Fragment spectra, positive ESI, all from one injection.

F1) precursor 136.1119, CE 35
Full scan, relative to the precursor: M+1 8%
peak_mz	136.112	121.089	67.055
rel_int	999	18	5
The ion is C9H14N+. Confidence 1.00. It comes off at 201 s.
Fragment ions: 67.055 C5H7+ loss of C4H7N; 121.089 C8H11N+•; 136.112 C9H14N+ precursor

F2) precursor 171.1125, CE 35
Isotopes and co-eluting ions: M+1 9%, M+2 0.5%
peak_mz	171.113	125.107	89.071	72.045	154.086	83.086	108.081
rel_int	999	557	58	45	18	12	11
Likely formula C8H14N2O2 ([M+H]+, ion C8H15N2O2+). Likely class: Carboxylic acids and derivatives. Confidence 0.85. It comes off at 206 s.
Fragment ions: 72.045 C3H6NO+ loss of C5H9NO; 89.071 C3H9N2O+ loss of C5H6O; 125.107 C7H13N2+ loss of CH2O2; 171.113 C8H15N2O2+ precursor

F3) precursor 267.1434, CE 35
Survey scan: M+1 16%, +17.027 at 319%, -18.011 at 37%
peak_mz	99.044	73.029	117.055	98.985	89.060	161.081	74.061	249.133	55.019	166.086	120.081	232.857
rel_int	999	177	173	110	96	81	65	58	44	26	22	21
Likely formula C11H22O7 ([M+H]+, ion C11H23O7+). Confidence 0.98. It comes off at 207 s.
Fragment ions: 55.019 C3H3O+; 73.029 C3H5O2+ loss of C8H18O5; 89.060 C4H9O2+ loss of C7H14O5; 99.044 C5H7O2+ loss of C6H16O5; 117.055 C5H9O3+ loss of C6H14O4; 161.081 C7H13O4+ loss of C4H10O3
Possible structures for C11H22O7 [M+H]+ (probability): 0.04 O=C(O)CCOCCOCCOCCOCCO (in silico); 0.03 O=C(CCO)OCCOCCOCCOCCO (in silico); 0.03 O=C(CCOCCO)OCCOCCOCCO (in silico); 0.90 none of these

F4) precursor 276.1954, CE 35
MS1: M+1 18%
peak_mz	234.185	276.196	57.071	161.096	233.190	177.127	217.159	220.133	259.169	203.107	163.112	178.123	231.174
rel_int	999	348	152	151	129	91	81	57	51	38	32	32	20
The ion is C17H26NO2+. Confidence 0.93. It comes off at 205 s.
Fragment ions: 57.071 C4H9+; 161.096 C11H13O+ loss of C6H13NO; 177.127 C12H17O+ loss of C5H9NO; 217.159 C15H21O+ loss of C2H5NO; 220.133 C13H18NO2+ loss of C4H8; 233.190 C16H25O+ loss of HNCO; 234.185 C15H24NO+ loss of C2H2O; 259.169 C17H23O2+ loss of NH3; 276.196 C17H26NO2+ precursor

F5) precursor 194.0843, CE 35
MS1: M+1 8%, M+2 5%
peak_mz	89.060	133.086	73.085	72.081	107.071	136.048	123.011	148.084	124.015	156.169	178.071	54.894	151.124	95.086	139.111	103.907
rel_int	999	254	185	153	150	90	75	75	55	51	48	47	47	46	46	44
The ion is C7H16NO3S+. Confidence 0.90. It comes off at 208 s.
Fragment ions: 72.081 C4H10N+ loss of C3H6O3S; 89.060 C4H9O2+ loss of C3H7NOS; 95.086 C7H11+ loss of H5NO3S; 107.071 C4H11O3+ loss of C3H5NS; 123.011 C3H7O3S+ loss of C4H9N; 133.086 C6H13O3+ loss of CH3NS

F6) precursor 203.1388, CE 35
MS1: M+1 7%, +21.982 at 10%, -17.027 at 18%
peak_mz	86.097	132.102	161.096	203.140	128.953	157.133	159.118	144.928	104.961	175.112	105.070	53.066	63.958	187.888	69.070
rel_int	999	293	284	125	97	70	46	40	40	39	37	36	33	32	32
Likely formula C9H18N2O3 ([M+H]+, ion C9H19N2O3+). Likely class: Carboxylic acids and derivatives. Confidence 0.98. It comes off at 197 s.
Fragment ions: 86.097 C5H12N+ loss of C4H7NO3; 132.102 C6H14NO2+ loss of C3H5NO; 157.133 C8H17N2O+ loss of CH2O2; 203.140 C9H19N2O3+ precursor
Possible structures for C9H18N2O3 [M+H]+ (probability): 0.11 Ala-Ile, CCC(C)C(NC(=O)C(C)N)C(=O)O; 0.06 Ala-Leu, CC(C)CC(NC(=O)C(C)N)C(=O)O; 0.83 none of these

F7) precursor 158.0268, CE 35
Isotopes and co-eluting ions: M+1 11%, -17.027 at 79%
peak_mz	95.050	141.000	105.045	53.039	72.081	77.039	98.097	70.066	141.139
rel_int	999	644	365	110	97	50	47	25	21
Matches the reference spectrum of Benzenesulfonamide. Formula C6H7NO2S, ion [M+H]+, structure N=S(=O)(O)c1ccccc1. It comes off at 205 s.
Fragment ions: 53.039 C4H5+ loss of C2H3NO2S; 77.039 C6H5+ phenyl; 95.050 C6H7O+ loss of HNOS; 141.000 C6H5O2S+ loss of NH3

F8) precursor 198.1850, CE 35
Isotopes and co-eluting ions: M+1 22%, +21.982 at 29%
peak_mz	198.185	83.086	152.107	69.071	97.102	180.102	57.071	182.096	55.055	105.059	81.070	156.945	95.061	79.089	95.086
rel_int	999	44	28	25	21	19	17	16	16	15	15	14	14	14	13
The ion is C12H24NO+. Confidence 1.00. It comes off at 210 s.
Fragment ions: 55.055 C4H7+ loss of C8H17NO; 57.071 C4H9+ loss of C8H15NO; 69.071 C5H9+ loss of C7H15NO; 81.070 C6H9+ loss of C6H15NO; 83.086 C6H11+ loss of C6H13NO; 95.086 C7H11+ loss of C5H13NO; 97.102 C7H13+ loss of C5H11NO; 198.185 C12H24NO+ precursor

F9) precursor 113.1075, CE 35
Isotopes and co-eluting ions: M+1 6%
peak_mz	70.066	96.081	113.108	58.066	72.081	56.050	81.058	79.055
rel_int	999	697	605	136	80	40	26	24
The ion is C6H13N2+. Confidence 1.00. It comes off at 200 s.
Fragment ions: 58.066 C3H8N+ loss of C3H5N; 70.066 C4H8N+ loss of C2H5N; 72.081 C4H10N+ loss of C2H3N; 96.081 C6H10N+ loss of NH3; 113.108 C6H13N2+ precursor

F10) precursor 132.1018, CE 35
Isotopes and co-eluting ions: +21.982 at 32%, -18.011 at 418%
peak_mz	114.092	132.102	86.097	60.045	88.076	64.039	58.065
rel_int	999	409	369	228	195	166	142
The ion is C6H14NO2+. Confidence 1.00. It comes off at 196 s.
Fragment ions: 58.065 C3H8N+ loss of C3H6O2; 60.045 C2H6NO+ loss of C4H8O; 64.039 CH6NO2+ loss of C5H8; 86.097 C5H12N+ loss of CH2O2; 88.076 C4H10NO+ loss of C2H4O; 114.092 C6H12NO+ loss of H2O; 132.102 C6H14NO2+ precursor

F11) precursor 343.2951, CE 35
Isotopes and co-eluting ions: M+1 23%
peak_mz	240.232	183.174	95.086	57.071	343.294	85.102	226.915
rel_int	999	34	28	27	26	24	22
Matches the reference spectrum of Lauramidopropyl betaine. Formula C19H39N2O3, ion [M]+, structure C(CCCCCCCCC)CC(=O)NCCC[N+](C)(C)CC(=O)O. Chain isomers are possible. Compound class: Carboxylic acids and derivatives. It comes off at 199 s.
Fragment ions: 57.071 C4H9+; 85.102 C6H13+; 95.086 C7H11+; 240.232 C15H30NO+ loss of C4H9NO2; 343.294 C19H39N2O3+ precursor

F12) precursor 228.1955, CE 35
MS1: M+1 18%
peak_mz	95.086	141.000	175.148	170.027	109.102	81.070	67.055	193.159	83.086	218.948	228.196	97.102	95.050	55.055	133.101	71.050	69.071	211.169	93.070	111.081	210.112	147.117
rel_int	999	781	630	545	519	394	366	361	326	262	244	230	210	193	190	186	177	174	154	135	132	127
The ion is C13H26NO2+. Confidence 1.00. It comes off at 208 s.
Fragment ions: 55.055 C4H7+ loss of C9H19NO2; 67.055 C5H7+ loss of C8H19NO2; 69.071 C5H9+ loss of C8H17NO2; 71.050 C4H7O+ loss of C9H19NO; 81.070 C6H9+ loss of C7H17NO2; 83.086 C6H11+ loss of C7H15NO2; 93.070 C7H9+ loss of C6H17NO2; 95.050 C6H7O+ loss of C7H19NO; 95.086 C7H11+ loss of C6H15NO2; 97.102 C7H13+ loss of C6H13NO2; 109.102 C8H13+ loss of C5H13NO2; 111.081 C7H11O+ loss of C6H15NO; 133.101 C10H13+ loss of C3H13NO2; 147.117 C11H15+ loss of C2H11NO2; 175.148 C13H19+ loss of 2 H2O + NH3; 193.159 C13H21O+ loss of H2O + NH3; 211.169 C13H23O2+ loss of NH3; 228.196 C13H26NO2+ precursor

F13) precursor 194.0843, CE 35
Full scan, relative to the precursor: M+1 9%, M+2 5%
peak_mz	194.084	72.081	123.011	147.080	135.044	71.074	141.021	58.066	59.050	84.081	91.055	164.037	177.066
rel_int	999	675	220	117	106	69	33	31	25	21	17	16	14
Best ion formula, uncertain: C7H16NO3S+. Confidence 0.77. It comes off at 203 s.
Fragment ions: 58.066 C3H8N+ loss of C4H8O3S; 72.081 C4H10N+ loss of C3H6O3S; 123.011 C3H7O3S+ loss of C4H9N; 194.084 C7H16NO3S+ precursor

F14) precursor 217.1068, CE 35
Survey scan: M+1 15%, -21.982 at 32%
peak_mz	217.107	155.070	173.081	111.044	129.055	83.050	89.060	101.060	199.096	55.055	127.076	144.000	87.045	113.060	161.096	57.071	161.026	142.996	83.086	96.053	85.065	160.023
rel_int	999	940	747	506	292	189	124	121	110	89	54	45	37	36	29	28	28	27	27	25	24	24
The ion is C10H17O5+. Confidence 0.99. It comes off at 202 s.
Fragment ions: 55.055 C4H7+ loss of C6H10O5; 83.050 C5H7O+ loss of C5H10O4; 89.060 C4H9O2+ loss of C6H8O3; 101.060 C5H9O2+ loss of C5H8O3; 111.044 C6H7O2+ loss of C4H10O3; 127.076 C7H11O2+ loss of C3H6O3; 129.055 C6H9O3+ loss of C4H8O2; 155.070 C8H11O3+ loss of C2H6O2; 173.081 C8H13O4+ loss of C2H4O; 199.096 C10H15O4+ loss of H2O; 217.107 C10H17O5+ precursor

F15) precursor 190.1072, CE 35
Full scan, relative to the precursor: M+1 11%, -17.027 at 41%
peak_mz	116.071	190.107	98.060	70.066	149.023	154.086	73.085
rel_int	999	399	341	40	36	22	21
The ion is C8H16NO4+. Likely class: Carboxylic acids and derivatives. Confidence 1.00. It comes off at 208 s.
Fragment ions: 98.060 C5H8NO+ loss of C3H8O3; 116.071 C5H10NO2+ loss of C3H6O2; 190.107 C8H16NO4+ precursor

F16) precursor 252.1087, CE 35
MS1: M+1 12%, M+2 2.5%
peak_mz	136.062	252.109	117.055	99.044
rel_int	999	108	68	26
Putatively Deoxyadenosine (C10H13N5O3, [M+H]+): Nc1ncnc2c1ncn2C1CC(O)C(CO)O1. (Nucleosides, nucleotides, and analogues > Purine nucleosides). It comes off at 214 s.
Fragment ions: 99.044 C5H7O2+ loss of C5H7N5O; 117.055 C5H9O3+ (*C1CC(O)C(CO)O1); 136.062 C5H6N5+ protonated adenine; 252.109 C10H14N5O3+ precursor

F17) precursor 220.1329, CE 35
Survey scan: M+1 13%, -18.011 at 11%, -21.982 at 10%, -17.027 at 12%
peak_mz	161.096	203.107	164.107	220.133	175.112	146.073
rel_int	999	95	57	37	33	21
The ion is C13H18NO2+. Confidence 0.98. It comes off at 210 s.
Fragment ions: 161.096 C11H13O+ loss of C2H5NO; 164.107 C10H14NO+ loss of C3H4O; 203.107 C13H15O2+ loss of NH3; 220.133 C13H18NO2+ precursor

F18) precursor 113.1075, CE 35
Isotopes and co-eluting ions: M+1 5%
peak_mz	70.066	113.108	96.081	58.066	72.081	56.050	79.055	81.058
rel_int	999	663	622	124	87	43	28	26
The ion is C6H13N2+. Confidence 1.00. It comes off at 212 s.
Fragment ions: 56.050 C3H6N+ loss of C3H7N; 58.066 C3H8N+ loss of C3H5N; 70.066 C4H8N+ loss of C2H5N; 72.081 C4H10N+ loss of C2H3N; 96.081 C6H10N+ loss of NH3; 113.108 C6H13N2+ precursor

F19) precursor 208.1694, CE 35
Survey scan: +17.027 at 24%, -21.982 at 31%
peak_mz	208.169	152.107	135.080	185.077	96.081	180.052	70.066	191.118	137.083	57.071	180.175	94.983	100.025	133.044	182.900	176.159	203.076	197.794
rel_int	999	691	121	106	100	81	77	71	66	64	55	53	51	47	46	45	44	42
The ion is C13H22NO+. Confidence 0.98. It comes off at 211 s.
Fragment ions: 57.071 C4H9+ loss of C9H13NO; 70.066 C4H8N+ loss of C9H14O; 96.081 C6H10N+ loss of C7H12O; 135.080 C9H11O+ loss of C4H11N; 152.107 C9H14NO+ loss of C4H8; 180.175 C12H22N+ loss of CO; 208.169 C13H22NO+ precursor
Possible structures for C13H21NO [M+H]+ (probability): 0.10 4-[2-(tert-butylamino)ethyl]-2-methylphenol, Cc1cc(CCNC(C)(C)C)ccc1O; 0.06 4-[3-(tert-butylamino)propyl]phenol, CC(C)(C)NCCCc1ccc(O)cc1; 0.84 none of these

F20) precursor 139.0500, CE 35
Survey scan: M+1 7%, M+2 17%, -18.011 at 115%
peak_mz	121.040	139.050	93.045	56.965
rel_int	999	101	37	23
Likely formula C6H6N2O2 ([M+H]+, ion C6H7N2O2+). Confidence 0.98. It comes off at 200 s.
Fragment ions: 121.040 C6H5N2O+ loss of H2O; 139.050 C6H7N2O2+ precursor
Possible structures for C6H6N2O2 [M+H]+ (probability): 0.49 Urocanic acid, O=C(O)C=Cc1cnc[nH]1; 0.08 2-aminonicotinic acid, Nc1ncccc1C(=O)O; 0.43 none of these

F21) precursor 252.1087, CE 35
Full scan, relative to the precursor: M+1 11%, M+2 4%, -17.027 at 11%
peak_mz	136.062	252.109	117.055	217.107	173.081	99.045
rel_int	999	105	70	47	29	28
Neutral formula C10H13N5O3 ([M+H]+); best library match Deoxyadenosine, SMILES c1nc2c(N)ncnc2n1C1CC(O)C(CO)O1. Stereochemistry is not determined. Compound class: Nucleosides, nucleotides, and analogues > Purine nucleosides. It comes off at 202 s.
Fragment ions: 99.045 C5H7O2+ loss of C5H7N5O; 117.055 C5H9O3+ (*C1CC(O)C(CO)O1); 136.062 C5H6N5+ protonated adenine; 252.109 C10H14N5O3+ precursor

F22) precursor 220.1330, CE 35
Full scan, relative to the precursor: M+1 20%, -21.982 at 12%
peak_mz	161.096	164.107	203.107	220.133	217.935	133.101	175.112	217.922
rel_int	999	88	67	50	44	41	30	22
The ion is C13H18NO2+. Confidence 0.98. It comes off at 199 s.
Fragment ions: 133.101 C10H13+ loss of C3H5NO2; 161.096 C11H13O+ loss of C2H5NO; 164.107 C10H14NO+ loss of C3H4O; 203.107 C13H15O2+ loss of NH3; 220.133 C13H18NO2+ precursor

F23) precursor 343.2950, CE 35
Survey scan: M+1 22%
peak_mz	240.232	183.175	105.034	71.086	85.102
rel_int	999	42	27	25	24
C19H39N2O3, seen as [M]+. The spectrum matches Lauramidopropyl betaine, CCCCCCCCCCCC(=O)NCCC[N+](C)(C)CC(=O)O (MSI level 2). Branching and double-bond position are not determined by this spectrum. Belongs to Organic acids and derivatives > Carboxylic acids and derivatives. It comes off at 211 s.
Fragment ions: 71.086 C5H11+; 85.102 C6H13+; 240.232 C15H30NO+ loss of C4H9NO2

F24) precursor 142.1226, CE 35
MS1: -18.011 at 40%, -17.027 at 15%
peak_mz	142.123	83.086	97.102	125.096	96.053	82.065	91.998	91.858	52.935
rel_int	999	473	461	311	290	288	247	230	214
The ion is C8H16NO+. Confidence 0.99. It comes off at 197 s.
Fragment ions: 82.065 C5H8N+ loss of C3H8O; 83.086 C6H11+ loss of C2H5NO; 97.102 C7H13+ loss of CH3NO; 125.096 C8H13O+ loss of NH3; 142.123 C8H16NO+ precursor
Possible structures for C8H15NO [M+H]+ (probability): 0.14 1,4,5-trimethyl-1-oxido-3,6-dihydro-2H-pyridin-1-ium, CC1=C(C)C[N+](C)([O-])CC1; 0.05 2-ethylidene-5-methoxypent-3-en-1-amine, CC=C(C=CCOC)CN; 0.04 2-amino-4-ethylcyclohexan-1-one, CCC1CCC(=O)C(N)C1; 0.77 none of these

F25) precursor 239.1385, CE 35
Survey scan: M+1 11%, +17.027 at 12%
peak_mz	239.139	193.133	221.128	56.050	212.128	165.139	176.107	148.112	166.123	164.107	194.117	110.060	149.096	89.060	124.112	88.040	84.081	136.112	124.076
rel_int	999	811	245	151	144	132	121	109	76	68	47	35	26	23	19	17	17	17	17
The ion is C12H19N2O3+. Likely class: Carboxylic acids and derivatives. Confidence 0.98. It comes off at 205 s.
Fragment ions: 56.050 C3H6N+ loss of C9H13NO3; 110.060 C6H8NO+ loss of C6H11NO2; 148.112 C10H14N+ loss of C2H5NO3; 164.107 C10H14NO+ loss of C2H5NO2; 165.139 C10H17N2+ loss of C2H2O3; 166.123 C10H16NO+ loss of C2H3NO2; 176.107 C11H14NO+ loss of CH5NO2; 193.133 C11H17N2O+ loss of CH2O2; 194.117 C11H16NO2+ loss of CH3NO; 212.128 C11H18NO3+ loss of HCN; 221.128 C12H17N2O2+ loss of H2O; 239.139 C12H19N2O3+ precursor

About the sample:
Instrument: Q Exactive
Study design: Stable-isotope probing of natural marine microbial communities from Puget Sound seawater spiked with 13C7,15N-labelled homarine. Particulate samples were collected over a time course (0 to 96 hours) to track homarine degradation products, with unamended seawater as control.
Run type: pooled QC
Method: HILIC positive mode DDA
Run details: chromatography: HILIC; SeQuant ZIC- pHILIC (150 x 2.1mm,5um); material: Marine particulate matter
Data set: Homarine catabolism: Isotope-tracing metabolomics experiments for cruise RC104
